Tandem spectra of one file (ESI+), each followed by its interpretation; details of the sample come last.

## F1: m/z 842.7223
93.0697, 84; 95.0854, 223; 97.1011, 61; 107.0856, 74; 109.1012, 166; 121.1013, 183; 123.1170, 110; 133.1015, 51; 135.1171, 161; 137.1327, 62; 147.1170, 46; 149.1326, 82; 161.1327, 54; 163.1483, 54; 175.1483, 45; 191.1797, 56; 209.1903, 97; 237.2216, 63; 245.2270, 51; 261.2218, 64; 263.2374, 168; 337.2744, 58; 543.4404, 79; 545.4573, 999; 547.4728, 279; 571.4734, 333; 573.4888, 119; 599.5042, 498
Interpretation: Lipid: TG 50:5 (C53H92O6, [M+NH4]+). tR 26.1 min.
Assigned peaks: 599.5042 = C39H67O4+ | 573.4888 = C37H65O4+ | 571.4734 = C37H63O4+ | 547.4728 = C35H63O4+ | 545.4573 = C35H61O4+ | 543.4404 = C35H59O4+ | 337.2744 = C21H37O3+ | 263.2374 = C18H31O+ | 261.2218 = C18H29O+ | 245.2270 = C18H29+ | 237.2216 = C16H29O+ | 209.1903 = C14H25O+ | 191.1797 = C14H23+ | 175.1483 = C13H19+ | 163.1483 = C12H19+ | 161.1327 = C12H17+ | 149.1326 = C11H17+ | 147.1170 = C11H15+ | 137.1327 = C10H17+ | 135.1171 = C10H15+ | 133.1015 = C10H13+ | 123.1170 = C9H15+ | 121.1013 = C9H13+ | 109.1012 = C8H13+ | 107.0856 = C8H11+ | 97.1011 = C7H13+ | 95.0854 = C7H11+ | 93.0697 = C7H9+

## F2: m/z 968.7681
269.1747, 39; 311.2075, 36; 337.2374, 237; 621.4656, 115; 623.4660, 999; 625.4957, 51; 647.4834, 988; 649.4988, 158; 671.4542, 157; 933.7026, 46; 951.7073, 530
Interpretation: Tentative composition C63H102NO6+. tR 26.2 min.
Assigned peaks: 671.4542 = C43H61NO5+• | 649.4988 = C46H65O2+ | 625.4957 = C44H65O2+ | 623.4660 = C40H63O5+ | 621.4656 = C44H61O2+ | 337.2374 = C20H33O4+

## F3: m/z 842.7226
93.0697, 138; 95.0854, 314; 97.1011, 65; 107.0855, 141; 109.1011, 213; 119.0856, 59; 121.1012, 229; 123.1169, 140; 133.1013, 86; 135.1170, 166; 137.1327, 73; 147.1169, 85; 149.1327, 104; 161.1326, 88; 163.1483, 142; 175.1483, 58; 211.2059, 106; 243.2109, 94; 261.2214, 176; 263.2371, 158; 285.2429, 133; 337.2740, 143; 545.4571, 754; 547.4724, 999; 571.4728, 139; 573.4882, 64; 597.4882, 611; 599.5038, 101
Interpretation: triacylglycerol; TG 50:5; C53H92O6; [M+NH4]+. Sum composition; the individual chains are not resolved. tR 26.3 min.
Assigned peaks: 599.5038 = C39H67O4+ | 597.4882 = C39H65O4+ | 573.4882 = C37H65O4+ | 571.4728 = C37H63O4+ | 547.4724 = C35H63O4+ | 545.4571 = C35H61O4+ | 337.2740 = C21H37O3+ | 285.2429 = C17H33O3+ | 263.2371 = C18H31O+ | 261.2214 = C18H29O+ | 243.2109 = C18H27+ | 211.2059 = C14H27O+ | 175.1483 = C13H19+ | 163.1483 = C12H19+ | 161.1326 = C12H17+ | 149.1327 = C11H17+ | 147.1169 = C11H15+ | 137.1327 = C10H17+ | 135.1170 = C10H15+ | 133.1013 = C10H13+ | 123.1169 = C9H15+ | 121.1012 = C9H13+ | 119.0856 = C9H11+ | 109.1011 = C8H13+ | 107.0855 = C8H11+ | 97.1011 = C7H13+ | 95.0854 = C7H11+ | 93.0697 = C7H9+

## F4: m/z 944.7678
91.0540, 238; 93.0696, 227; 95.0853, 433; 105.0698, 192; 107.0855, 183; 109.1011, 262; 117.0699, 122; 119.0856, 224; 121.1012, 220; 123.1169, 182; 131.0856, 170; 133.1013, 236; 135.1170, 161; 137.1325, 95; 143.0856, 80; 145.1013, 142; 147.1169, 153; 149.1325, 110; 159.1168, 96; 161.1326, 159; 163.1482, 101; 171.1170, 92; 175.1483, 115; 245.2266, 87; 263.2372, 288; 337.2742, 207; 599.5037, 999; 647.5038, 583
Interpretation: Level 3: TG 58:10 | C61H98O6 | [M+NH4]+. tR 26.4 min.
Assigned peaks: 647.5038 = C43H67O4+ | 599.5037 = C39H67O4+ | 337.2742 = C21H37O3+ | 263.2372 = C18H31O+ | 245.2266 = C18H29+ | 175.1483 = C13H19+ | 171.1170 = C13H15+ | 163.1482 = C12H19+ | 161.1326 = C12H17+ | 159.1168 = C12H15+ | 149.1325 = C11H17+ | 147.1169 = C11H15+ | 145.1013 = C11H13+ | 143.0856 = C11H11+ | 137.1325 = C10H17+ | 135.1170 = C10H15+ | 133.1013 = C10H13+ | 131.0856 = C10H11+ | 123.1169 = C9H15+ | 121.1012 = C9H13+ | 119.0856 = C9H11+ | 117.0699 = C9H9+ | 109.1011 = C8H13+ | 107.0855 = C8H11+ | 105.0698 = C8H9+ | 95.0853 = C7H11+ | 93.0696 = C7H9+ | 91.0540 = C7H7+

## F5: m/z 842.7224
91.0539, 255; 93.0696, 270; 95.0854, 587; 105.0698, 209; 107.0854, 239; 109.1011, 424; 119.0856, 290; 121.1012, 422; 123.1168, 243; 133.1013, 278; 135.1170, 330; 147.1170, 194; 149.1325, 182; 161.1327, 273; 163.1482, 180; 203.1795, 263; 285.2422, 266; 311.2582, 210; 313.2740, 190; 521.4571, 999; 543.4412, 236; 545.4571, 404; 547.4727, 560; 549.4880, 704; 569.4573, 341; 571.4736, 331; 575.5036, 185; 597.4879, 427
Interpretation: Lipid: TG 50:5 (C53H92O6, [M+NH4]+). tR 26.4 min.
Assigned peaks: 597.4879 = C39H65O4+ | 575.5036 = C37H67O4+ | 571.4736 = C37H63O4+ | 569.4573 = C37H61O4+ | 549.4880 = C35H65O4+ | 547.4727 = C35H63O4+ | 545.4571 = C35H61O4+ | 543.4412 = C35H59O4+ | 521.4571 = C33H61O4+ | 313.2740 = C19H37O3+ | 311.2582 = C19H35O3+ | 285.2422 = C17H33O3+ | 203.1795 = C15H23+ | 163.1482 = C12H19+ | 161.1327 = C12H17+ | 149.1325 = C11H17+ | 147.1170 = C11H15+ | 135.1170 = C10H15+ | 133.1013 = C10H13+ | 123.1168 = C9H15+ | 121.1012 = C9H13+ | 119.0856 = C9H11+ | 109.1011 = C8H13+ | 107.0854 = C8H11+ | 105.0698 = C8H9+ | 95.0854 = C7H11+ | 93.0696 = C7H9+ | 91.0539 = C7H7+

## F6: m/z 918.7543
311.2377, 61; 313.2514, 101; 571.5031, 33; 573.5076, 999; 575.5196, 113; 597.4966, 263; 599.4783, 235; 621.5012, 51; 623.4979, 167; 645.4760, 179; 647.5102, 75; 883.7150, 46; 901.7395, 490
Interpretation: Composition C59H100NO6+; not identified further. Class: Glycerolipids. (p = 0.95). tR 26.5 min.
Assigned peaks: 883.7150 = C59H95O5+ loss of H2O + NH3 | 645.4760 = C42H63NO4+• | 575.5196 = C41H67O+ | 573.5076 = C34H69O6+ | 313.2514 = C22H33O+ | 311.2377 = C22H31O+

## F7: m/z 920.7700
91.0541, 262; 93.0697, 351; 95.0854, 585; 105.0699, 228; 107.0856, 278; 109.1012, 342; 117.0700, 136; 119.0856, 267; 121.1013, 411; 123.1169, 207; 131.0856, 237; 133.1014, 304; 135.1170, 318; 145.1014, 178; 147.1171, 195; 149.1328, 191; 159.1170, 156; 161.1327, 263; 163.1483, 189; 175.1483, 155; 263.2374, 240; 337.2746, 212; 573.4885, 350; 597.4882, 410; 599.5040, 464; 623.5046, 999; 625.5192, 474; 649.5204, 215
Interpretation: triacylglycerol; TG 56:8; C59H98O6; [M+NH4]+. tR 26.5 min.
Assigned peaks: 649.5204 = C43H69O4+ | 625.5192 = C41H69O4+ | 623.5046 = C41H67O4+ | 599.5040 = C39H67O4+ | 597.4882 = C39H65O4+ | 573.4885 = C37H65O4+ | 337.2746 = C21H37O3+ | 263.2374 = C18H31O+ | 175.1483 = C13H19+ | 163.1483 = C12H19+ | 161.1327 = C12H17+ | 159.1170 = C12H15+ | 149.1328 = C11H17+ | 147.1171 = C11H15+ | 145.1014 = C11H13+ | 135.1170 = C10H15+ | 133.1014 = C10H13+ | 131.0856 = C10H11+ | 123.1169 = C9H15+ | 121.1013 = C9H13+ | 119.0856 = C9H11+ | 117.0700 = C9H9+ | 109.1012 = C8H13+ | 107.0856 = C8H11+ | 105.0699 = C8H9+ | 95.0854 = C7H11+ | 93.0697 = C7H9+ | 91.0541 = C7H7+

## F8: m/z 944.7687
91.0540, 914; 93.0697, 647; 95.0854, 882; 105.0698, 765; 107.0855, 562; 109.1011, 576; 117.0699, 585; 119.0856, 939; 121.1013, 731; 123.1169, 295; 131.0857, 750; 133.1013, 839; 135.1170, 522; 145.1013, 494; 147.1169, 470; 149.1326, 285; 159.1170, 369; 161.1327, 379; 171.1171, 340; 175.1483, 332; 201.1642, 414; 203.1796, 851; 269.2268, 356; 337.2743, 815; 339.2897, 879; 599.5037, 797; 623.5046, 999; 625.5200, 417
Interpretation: [M+NH4]+ of TG 58:10, C61H98O6 (rule-based lipid annotation). Only the total of carbons and double bonds is known. tR 26.5 min.
Assigned peaks: 625.5200 = C41H69O4+ | 623.5046 = C41H67O4+ | 599.5037 = C39H67O4+ | 339.2897 = C21H39O3+ | 337.2743 = C21H37O3+ | 269.2268 = C20H29+ | 203.1796 = C15H23+ | 201.1642 = C15H21+ | 175.1483 = C13H19+ | 171.1171 = C13H15+ | 161.1327 = C12H17+ | 159.1170 = C12H15+ | 149.1326 = C11H17+ | 147.1169 = C11H15+ | 145.1013 = C11H13+ | 135.1170 = C10H15+ | 133.1013 = C10H13+ | 131.0857 = C10H11+ | 123.1169 = C9H15+ | 121.1013 = C9H13+ | 119.0856 = C9H11+ | 117.0699 = C9H9+ | 109.1011 = C8H13+ | 107.0855 = C8H11+ | 105.0698 = C8H9+ | 95.0854 = C7H11+ | 93.0697 = C7H9+ | 91.0540 = C7H7+

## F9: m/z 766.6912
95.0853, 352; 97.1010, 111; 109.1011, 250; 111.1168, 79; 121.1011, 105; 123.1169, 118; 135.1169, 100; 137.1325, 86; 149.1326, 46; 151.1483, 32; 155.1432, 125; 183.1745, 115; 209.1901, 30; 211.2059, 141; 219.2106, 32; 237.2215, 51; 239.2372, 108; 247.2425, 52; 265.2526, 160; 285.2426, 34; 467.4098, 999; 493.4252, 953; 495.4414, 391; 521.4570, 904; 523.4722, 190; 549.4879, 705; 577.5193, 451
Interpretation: Level 3: TG 44:1 | C47H88O6 | [M+NH4]+. tR 26.5 min.
Assigned peaks: 577.5193 = C37H69O4+ | 549.4879 = C35H65O4+ | 523.4722 = C33H63O4+ | 521.4570 = C33H61O4+ | 495.4414 = C31H59O4+ | 493.4252 = C31H57O4+ | 467.4098 = C29H55O4+ | 265.2526 = C18H33O+ | 247.2425 = C18H31+ | 239.2372 = C16H31O+ | 237.2215 = C16H29O+ | 211.2059 = C14H27O+ | 183.1745 = C12H23O+ | 155.1432 = C10H19O+ | 149.1326 = C11H17+ | 137.1325 = C10H17+ | 135.1169 = C10H15+ | 123.1169 = C9H15+ | 121.1011 = C9H13+ | 111.1168 = C8H15+ | 109.1011 = C8H13+ | 97.1010 = C7H13+ | 95.0853 = C7H11+

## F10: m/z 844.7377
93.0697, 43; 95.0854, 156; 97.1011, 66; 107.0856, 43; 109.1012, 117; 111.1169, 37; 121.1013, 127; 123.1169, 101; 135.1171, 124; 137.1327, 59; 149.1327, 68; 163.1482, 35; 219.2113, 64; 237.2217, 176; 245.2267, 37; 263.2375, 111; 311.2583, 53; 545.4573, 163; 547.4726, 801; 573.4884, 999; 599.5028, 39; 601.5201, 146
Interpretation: Level 3: TG 50:4 | C53H94O6 | [M+NH4]+. Sum composition; the individual chains are not resolved. tR 26.6 min.
Assigned peaks: 601.5201 = C39H69O4+ | 573.4884 = C37H65O4+ | 547.4726 = C35H63O4+ | 545.4573 = C35H61O4+ | 311.2583 = C19H35O3+ | 263.2375 = C18H31O+ | 237.2217 = C16H29O+ | 219.2113 = C16H27+ | 149.1327 = C11H17+ | 137.1327 = C10H17+ | 135.1171 = C10H15+ | 123.1169 = C9H15+ | 121.1013 = C9H13+ | 109.1012 = C8H13+ | 107.0856 = C8H11+ | 97.1011 = C7H13+ | 95.0854 = C7H11+ | 93.0697 = C7H9+

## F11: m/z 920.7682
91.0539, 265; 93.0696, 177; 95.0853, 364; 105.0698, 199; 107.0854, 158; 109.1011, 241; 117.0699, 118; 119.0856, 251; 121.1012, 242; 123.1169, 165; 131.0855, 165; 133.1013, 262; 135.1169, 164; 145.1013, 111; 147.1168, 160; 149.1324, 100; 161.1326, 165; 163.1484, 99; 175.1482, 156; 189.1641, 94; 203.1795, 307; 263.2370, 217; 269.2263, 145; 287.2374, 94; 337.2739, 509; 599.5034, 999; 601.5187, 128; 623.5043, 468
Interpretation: Level 3: TG 56:8 | C59H98O6 | [M+NH4]+. tR 26.6 min.
Assigned peaks: 623.5043 = C41H67O4+ | 601.5187 = C39H69O4+ | 599.5034 = C39H67O4+ | 337.2739 = C21H37O3+ | 287.2374 = C20H31O+ | 269.2263 = C20H29+ | 263.2370 = C18H31O+ | 203.1795 = C15H23+ | 189.1641 = C14H21+ | 175.1482 = C13H19+ | 163.1484 = C12H19+ | 161.1326 = C12H17+ | 149.1324 = C11H17+ | 147.1168 = C11H15+ | 145.1013 = C11H13+ | 135.1169 = C10H15+ | 133.1013 = C10H13+ | 131.0855 = C10H11+ | 123.1169 = C9H15+ | 121.1012 = C9H13+ | 119.0856 = C9H11+ | 117.0699 = C9H9+ | 109.1011 = C8H13+ | 107.0854 = C8H11+ | 105.0698 = C8H9+ | 95.0853 = C7H11+ | 93.0696 = C7H9+ | 91.0539 = C7H7+

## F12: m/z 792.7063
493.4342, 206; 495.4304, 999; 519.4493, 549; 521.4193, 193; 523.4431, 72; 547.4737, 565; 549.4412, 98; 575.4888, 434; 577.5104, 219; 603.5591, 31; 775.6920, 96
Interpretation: Composition C49H94NO6+; not identified further. Class: Glycerolipids. (p = 1.00). tR 26.7 min.
Assigned peaks: 575.4888 = C36H65NO4+• | 547.4737 = C35H63O4+ | 521.4193 = C32H57O5+

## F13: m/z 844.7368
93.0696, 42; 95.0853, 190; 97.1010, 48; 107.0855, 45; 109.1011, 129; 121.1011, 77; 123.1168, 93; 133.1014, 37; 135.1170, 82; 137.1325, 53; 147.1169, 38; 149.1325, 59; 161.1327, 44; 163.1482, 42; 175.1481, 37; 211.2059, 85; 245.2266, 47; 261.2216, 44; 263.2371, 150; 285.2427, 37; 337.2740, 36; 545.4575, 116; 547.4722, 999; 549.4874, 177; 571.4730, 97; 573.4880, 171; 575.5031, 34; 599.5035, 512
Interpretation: Level 3: TG 50:4 | C53H94O6 | [M+NH4]+. tR 26.7 min.
Assigned peaks: 599.5035 = C39H67O4+ | 573.4880 = C37H65O4+ | 571.4730 = C37H63O4+ | 549.4874 = C35H65O4+ | 547.4722 = C35H63O4+ | 545.4575 = C35H61O4+ | 263.2371 = C18H31O+ | 261.2216 = C18H29O+ | 245.2266 = C18H29+ | 211.2059 = C14H27O+ | 163.1482 = C12H19+ | 161.1327 = C12H17+ | 149.1325 = C11H17+ | 137.1325 = C10H17+ | 135.1170 = C10H15+ | 123.1168 = C9H15+ | 121.1011 = C9H13+ | 109.1011 = C8H13+ | 107.0855 = C8H11+ | 97.1010 = C7H13+ | 95.0853 = C7H11+ | 93.0696 = C7H9+

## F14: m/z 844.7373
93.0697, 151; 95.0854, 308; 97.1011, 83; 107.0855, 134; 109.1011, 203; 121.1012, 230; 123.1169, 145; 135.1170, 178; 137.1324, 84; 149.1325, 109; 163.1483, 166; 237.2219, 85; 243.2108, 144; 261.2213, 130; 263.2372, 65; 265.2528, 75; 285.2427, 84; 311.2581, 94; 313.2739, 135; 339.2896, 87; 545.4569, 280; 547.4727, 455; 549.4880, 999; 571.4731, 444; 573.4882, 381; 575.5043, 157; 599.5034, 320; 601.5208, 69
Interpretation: Lipid: TG 50:4 (C53H94O6, [M+NH4]+). tR 26.9 min.
Assigned peaks: 601.5208 = C39H69O4+ | 599.5034 = C39H67O4+ | 575.5043 = C37H67O4+ | 573.4882 = C37H65O4+ | 571.4731 = C37H63O4+ | 549.4880 = C35H65O4+ | 547.4727 = C35H63O4+ | 545.4569 = C35H61O4+ | 339.2896 = C21H39O3+ | 313.2739 = C19H37O3+ | 311.2581 = C19H35O3+ | 285.2427 = C17H33O3+ | 265.2528 = C18H33O+ | 263.2372 = C18H31O+ | 261.2213 = C18H29O+ | 243.2108 = C18H27+ | 237.2219 = C16H29O+ | 163.1483 = C12H19+ | 149.1325 = C11H17+ | 137.1324 = C10H17+ | 135.1170 = C10H15+ | 123.1169 = C9H15+ | 121.1012 = C9H13+ | 109.1011 = C8H13+ | 107.0855 = C8H11+ | 97.1011 = C7H13+ | 95.0854 = C7H11+ | 93.0697 = C7H9+

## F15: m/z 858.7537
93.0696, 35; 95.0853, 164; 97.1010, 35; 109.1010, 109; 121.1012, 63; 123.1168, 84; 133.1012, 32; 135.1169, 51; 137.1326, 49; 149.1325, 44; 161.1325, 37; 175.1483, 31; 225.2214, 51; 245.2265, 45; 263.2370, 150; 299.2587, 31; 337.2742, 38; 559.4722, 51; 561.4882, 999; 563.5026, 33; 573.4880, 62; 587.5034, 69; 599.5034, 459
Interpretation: triacylglycerol; TG 51:4; C54H96O6; [M+NH4]+. tR 26.9 min.
Assigned peaks: 599.5034 = C39H67O4+ | 587.5034 = C38H67O4+ | 573.4880 = C37H65O4+ | 561.4882 = C36H65O4+ | 559.4722 = C36H63O4+ | 263.2370 = C18H31O+ | 245.2265 = C18H29+ | 225.2214 = C15H29O+ | 149.1325 = C11H17+ | 137.1326 = C10H17+ | 135.1169 = C10H15+ | 123.1168 = C9H15+ | 121.1012 = C9H13+ | 109.1010 = C8H13+ | 95.0853 = C7H11+

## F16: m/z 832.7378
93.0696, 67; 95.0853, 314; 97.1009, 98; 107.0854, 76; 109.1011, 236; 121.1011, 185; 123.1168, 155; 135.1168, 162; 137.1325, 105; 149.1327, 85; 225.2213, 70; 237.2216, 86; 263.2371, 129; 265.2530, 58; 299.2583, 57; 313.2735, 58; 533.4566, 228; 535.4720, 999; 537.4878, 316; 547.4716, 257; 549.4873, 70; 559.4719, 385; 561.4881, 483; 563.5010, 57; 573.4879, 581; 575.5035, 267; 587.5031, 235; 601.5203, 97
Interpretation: triacylglycerol; TG 49:3; C52H94O6; [M+NH4]+. tR 27.0 min.
Assigned peaks: 601.5203 = C39H69O4+ | 587.5031 = C38H67O4+ | 575.5035 = C37H67O4+ | 573.4879 = C37H65O4+ | 563.5010 = C36H67O4+ | 561.4881 = C36H65O4+ | 559.4719 = C36H63O4+ | 549.4873 = C35H65O4+ | 547.4716 = C35H63O4+ | 537.4878 = C34H65O4+ | 535.4720 = C34H63O4+ | 533.4566 = C34H61O4+ | 313.2735 = C19H37O3+ | 299.2583 = C18H35O3+ | 265.2530 = C18H33O+ | 263.2371 = C18H31O+ | 237.2216 = C16H29O+ | 225.2213 = C15H29O+ | 149.1327 = C11H17+ | 137.1325 = C10H17+ | 135.1168 = C10H15+ | 123.1168 = C9H15+ | 121.1011 = C9H13+ | 109.1011 = C8H13+ | 107.0854 = C8H11+ | 97.1009 = C7H13+ | 95.0853 = C7H11+ | 93.0696 = C7H9+

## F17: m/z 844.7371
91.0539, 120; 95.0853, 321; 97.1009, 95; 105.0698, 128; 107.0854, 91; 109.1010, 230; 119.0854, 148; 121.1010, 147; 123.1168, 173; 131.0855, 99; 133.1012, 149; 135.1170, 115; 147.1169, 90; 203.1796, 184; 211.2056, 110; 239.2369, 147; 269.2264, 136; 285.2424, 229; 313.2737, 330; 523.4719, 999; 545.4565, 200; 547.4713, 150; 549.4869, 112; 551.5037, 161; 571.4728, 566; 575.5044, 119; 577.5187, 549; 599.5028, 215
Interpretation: Lipid: TG 50:4 (C53H94O6, [M+NH4]+). tR 27.0 min.
Assigned peaks: 599.5028 = C39H67O4+ | 577.5187 = C37H69O4+ | 575.5044 = C37H67O4+ | 571.4728 = C37H63O4+ | 551.5037 = C35H67O4+ | 549.4869 = C35H65O4+ | 547.4713 = C35H63O4+ | 545.4565 = C35H61O4+ | 523.4719 = C33H63O4+ | 313.2737 = C19H37O3+ | 285.2424 = C17H33O3+ | 269.2264 = C20H29+ | 239.2369 = C16H31O+ | 211.2056 = C14H27O+ | 203.1796 = C15H23+ | 147.1169 = C11H15+ | 135.1170 = C10H15+ | 133.1012 = C10H13+ | 131.0855 = C10H11+ | 123.1168 = C9H15+ | 121.1010 = C9H13+ | 119.0854 = C9H11+ | 109.1010 = C8H13+ | 107.0854 = C8H11+ | 105.0698 = C8H9+ | 97.1009 = C7H13+ | 95.0853 = C7H11+ | 91.0539 = C7H7+

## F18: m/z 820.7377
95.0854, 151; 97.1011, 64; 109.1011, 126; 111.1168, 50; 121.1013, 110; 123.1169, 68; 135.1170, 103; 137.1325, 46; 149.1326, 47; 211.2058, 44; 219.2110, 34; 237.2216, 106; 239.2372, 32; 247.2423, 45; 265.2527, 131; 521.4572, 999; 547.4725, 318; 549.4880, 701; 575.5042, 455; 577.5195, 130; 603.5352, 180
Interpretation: [M+NH4]+ of TG 48:2, C51H94O6 (rule-based lipid annotation). tR 27.0 min.
Assigned peaks: 603.5352 = C39H71O4+ | 577.5195 = C37H69O4+ | 575.5042 = C37H67O4+ | 549.4880 = C35H65O4+ | 547.4725 = C35H63O4+ | 521.4572 = C33H61O4+ | 265.2527 = C18H33O+ | 247.2423 = C18H31+ | 237.2216 = C16H29O+ | 211.2058 = C14H27O+ | 149.1326 = C11H17+ | 137.1325 = C10H17+ | 135.1170 = C10H15+ | 123.1169 = C9H15+ | 121.1013 = C9H13+ | 111.1168 = C8H15+ | 109.1011 = C8H13+ | 97.1011 = C7H13+ | 95.0854 = C7H11+

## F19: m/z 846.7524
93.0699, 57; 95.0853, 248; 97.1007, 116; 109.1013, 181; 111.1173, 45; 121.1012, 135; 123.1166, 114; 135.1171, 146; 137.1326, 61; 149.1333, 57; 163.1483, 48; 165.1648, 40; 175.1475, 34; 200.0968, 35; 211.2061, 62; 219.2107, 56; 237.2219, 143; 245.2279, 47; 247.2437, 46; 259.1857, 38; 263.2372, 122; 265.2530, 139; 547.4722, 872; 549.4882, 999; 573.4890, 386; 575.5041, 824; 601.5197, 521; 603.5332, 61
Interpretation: Level 3: TG 50:3 | C53H96O6 | [M+NH4]+. tR 27.1 min.
Assigned peaks: 603.5332 = C39H71O4+ | 601.5197 = C39H69O4+ | 575.5041 = C37H67O4+ | 573.4890 = C37H65O4+ | 549.4882 = C35H65O4+ | 547.4722 = C35H63O4+ | 265.2530 = C18H33O+ | 263.2372 = C18H31O+ | 237.2219 = C16H29O+ | 219.2107 = C16H27+ | 211.2061 = C14H27O+ | 163.1483 = C12H19+ | 149.1333 = C11H17+ | 137.1326 = C10H17+ | 135.1171 = C10H15+ | 123.1166 = C9H15+ | 121.1012 = C9H13+ | 111.1173 = C8H15+ | 109.1013 = C8H13+ | 97.1007 = C7H13+ | 95.0853 = C7H11+ | 93.0699 = C7H9+

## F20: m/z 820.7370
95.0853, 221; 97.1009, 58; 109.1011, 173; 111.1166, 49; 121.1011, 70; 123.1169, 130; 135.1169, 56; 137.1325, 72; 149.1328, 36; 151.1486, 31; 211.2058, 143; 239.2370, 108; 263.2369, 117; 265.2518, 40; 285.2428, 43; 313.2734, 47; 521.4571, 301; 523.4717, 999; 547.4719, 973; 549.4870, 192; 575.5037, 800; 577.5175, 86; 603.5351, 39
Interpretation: Lipid: TG 48:2 (C51H94O6, [M+NH4]+). Sum composition; the individual chains are not resolved. tR 27.2 min.
Assigned peaks: 577.5175 = C37H69O4+ | 575.5037 = C37H67O4+ | 549.4870 = C35H65O4+ | 547.4719 = C35H63O4+ | 523.4717 = C33H63O4+ | 521.4571 = C33H61O4+ | 313.2734 = C19H37O3+ | 285.2428 = C17H33O3+ | 265.2518 = C18H33O+ | 263.2369 = C18H31O+ | 239.2370 = C16H31O+ | 211.2058 = C14H27O+ | 137.1325 = C10H17+ | 135.1169 = C10H15+ | 123.1169 = C9H15+ | 121.1011 = C9H13+ | 111.1166 = C8H15+ | 109.1011 = C8H13+ | 97.1009 = C7H13+ | 95.0853 = C7H11+

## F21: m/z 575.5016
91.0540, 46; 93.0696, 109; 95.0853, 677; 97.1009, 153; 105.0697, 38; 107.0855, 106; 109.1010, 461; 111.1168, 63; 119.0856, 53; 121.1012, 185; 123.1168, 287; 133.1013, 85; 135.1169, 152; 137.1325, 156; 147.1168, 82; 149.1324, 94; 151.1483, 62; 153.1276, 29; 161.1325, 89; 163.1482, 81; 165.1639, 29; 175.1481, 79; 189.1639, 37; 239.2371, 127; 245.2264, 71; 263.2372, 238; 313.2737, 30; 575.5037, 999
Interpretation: Composition C37H67O4+; not identified further. Class: Glycerolipids. (p = 0.99). tR 27.2 min.
Assigned peaks: 575.5037 = C37H67O4+ precursor | 313.2737 = C19H37O3+ | 263.2372 = C18H31O+ | 245.2264 = C18H29+ | 239.2371 = C16H31O+ | 189.1639 = C14H21+ | 175.1481 = C13H19+ | 165.1639 = C12H21+ | 163.1482 = C12H19+ | 161.1325 = C12H17+ | 153.1276 = C10H17O+ | 151.1483 = C11H19+ | 149.1324 = C11H17+ | 147.1168 = C11H15+ | 137.1325 = C10H17+ | 135.1169 = C10H15+ | 133.1013 = C10H13+ | 123.1168 = C9H15+ | 121.1012 = C9H13+ | 119.0856 = C9H11+ | 111.1168 = C8H15+ | 109.1010 = C8H13+ | 107.0855 = C8H11+ | 105.0697 = C8H9+ | 97.1009 = C7H13+ | 95.0853 = C7H11+ | 93.0696 = C7H9+ | 91.0540 = C7H7+

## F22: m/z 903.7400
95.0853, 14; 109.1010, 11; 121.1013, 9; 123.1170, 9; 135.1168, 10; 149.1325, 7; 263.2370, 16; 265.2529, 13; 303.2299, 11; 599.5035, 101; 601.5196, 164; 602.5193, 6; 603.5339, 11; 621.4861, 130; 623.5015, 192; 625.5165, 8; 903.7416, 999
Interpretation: C57H100NaO6+; most likely C57H100O6 as [M+Na]+. No structure assigned. Class: Glycerolipids. (p = 0.99). tR 27.2 min.
Assigned peaks: 903.7416 = C57H100NaO6+ precursor | 601.5196 = C39H69O4+ | 303.2299 = C18H32NaO2+ | 265.2529 = C18H33O+ | 263.2370 = C18H31O+ | 135.1168 = C10H15+ | 123.1170 = C9H15+ | 121.1013 = C9H13+ | 109.1010 = C8H13+ | 95.0853 = C7H11+

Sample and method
Organism: Homo sapiens
Acquired on: LTQ Velos ETD
Method: LC-MS/MS lipidomics, positive mode
Material: blood plasma
Clinical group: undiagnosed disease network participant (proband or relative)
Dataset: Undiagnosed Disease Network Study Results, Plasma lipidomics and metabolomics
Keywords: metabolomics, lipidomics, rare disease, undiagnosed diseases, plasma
